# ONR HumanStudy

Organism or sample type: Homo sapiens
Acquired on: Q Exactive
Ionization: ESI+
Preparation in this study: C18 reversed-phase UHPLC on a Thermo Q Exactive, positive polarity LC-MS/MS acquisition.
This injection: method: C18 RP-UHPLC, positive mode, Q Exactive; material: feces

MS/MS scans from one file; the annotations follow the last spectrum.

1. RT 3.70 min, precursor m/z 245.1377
strong (>30%): 83.086 [C6H11+ (loss of C6H10O5)] 97.101 [C7H13+ (loss of C5H8O5)] 125.096 185.101 189.112 [C9H17O4+ (loss of C3H4O)] 194.107 245.138 [precursor]
medium (5-30%): 55.055 [C4H7+ (loss of C8H14O5)] 67.055 [C5H7+ (loss of C7H14O5)] 107.085 [C8H11+ (loss of C4H10O5)] 109.101 [C8H13+ (loss of C4H8O5)] 124.088 176.099 176.972
2. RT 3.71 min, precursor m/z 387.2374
strong (>30%): 55.055 [C4H7+] 83.086 [C6H11+] 97.101 [C7H13+] 107.086 [C8H11+] 125.096 189.112 [C9H17O4+ (loss of C11H18O3)] 387.238 [precursor]
medium (5-30%): 67.055 [C5H7+] 79.054 [C6H7+] 81.070 [C6H9+] 143.107 [C8H15O2+] 153.091 [C9H13O2+] 171.102 [C9H15O3+] 227.128 [C12H19O4+ (loss of C8H16O3)]
3. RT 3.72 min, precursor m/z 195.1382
strong (>30%): 67.054 [C5H7+ (loss of C7H12O2)] 81.070 [C6H9+ (loss of C6H10O2)] 93.070 [C7H9+ (loss of C5H10O2)] 95.085 [C7H11+ (loss of C5H8O2)] 107.085 [C8H11+ (loss of C4H8O2)] 133.101 [C10H13+ (loss of C2H6O2)] 135.117 [C10H15+ (loss of C2H4O2)] 149.132 [C11H17+ (loss of CH2O2)] 195.138 [precursor]
medium (5-30%): 69.070 [C5H9+ (loss of C7H10O2)] 79.054 [C6H7+ (loss of C6H12O2)] 83.086 [C6H11+ (loss of C6H8O2)] 91.054 [C7H7+ (loss of C5H12O2)] 159.117 [C12H15+ (loss of 2 H2O)]
4. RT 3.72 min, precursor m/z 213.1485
strong (>30%): 67.055 [C5H7+ (loss of C7H14O3)] 81.070 [C6H9+ (loss of C6H12O3)] 93.070 [C7H9+ (loss of C5H12O3)] 107.085 [C8H11+ (loss of C4H10O3)] 149.133 [C11H17+ (loss of CH2O2 + H2O)]
medium (5-30%): 69.070 [C5H9+ (loss of C7H12O3)] 79.054 [C6H7+ (loss of C6H14O3)] 83.086 [C6H11+ (loss of C6H10O3)] 91.054 [C7H7+ (loss of C5H14O3)] 95.085 [C7H11+ (loss of C5H10O3)] 121.101 [C9H13+ (loss of C3H8O3)] 133.101 [C10H13+ (loss of C2H8O3)] 135.117 [C10H15+ (loss of C2H6O3)] 159.117 [C12H15+ (loss of 3 H2O)]
5. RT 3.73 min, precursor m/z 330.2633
strong (>30%): 67.055 [C5H7+] 81.070 [C6H9+] 93.070 [C7H9+] 95.086 [C7H11+] 109.101 [C8H13+] 125.096 127.075 [C7H11O2+] 137.060 [C8H9O2+ (loss of C10H27NO2)] 149.132 [C11H17+ (loss of C7H19NO4)] 173.117 [C9H17O3+ (loss of C9H19NO)] 189.112 [C9H17O4+ (loss of C9H19N)] 195.138 277.216 [C18H29O2+ (loss of 2 H2O + NH3)] 295.225 [C18H31O3+ (loss of H2O + NH3)]

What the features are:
1 (245.1377): Tentative composition C12H21O5+. (p = 0.89)
2 (387.2374): Ion formula C20H35O7+; adduct and structure open.
3 (195.1382): Ion formula C12H19O2+; adduct and structure open.
4 (213.1485): Ion formula C12H21O3+; adduct and structure open. (p = 1.00)
5 (330.2633): C18H36NO4+; most likely C18H32O4 as [M+NH4]+. No structure assigned. (p = 0.95)
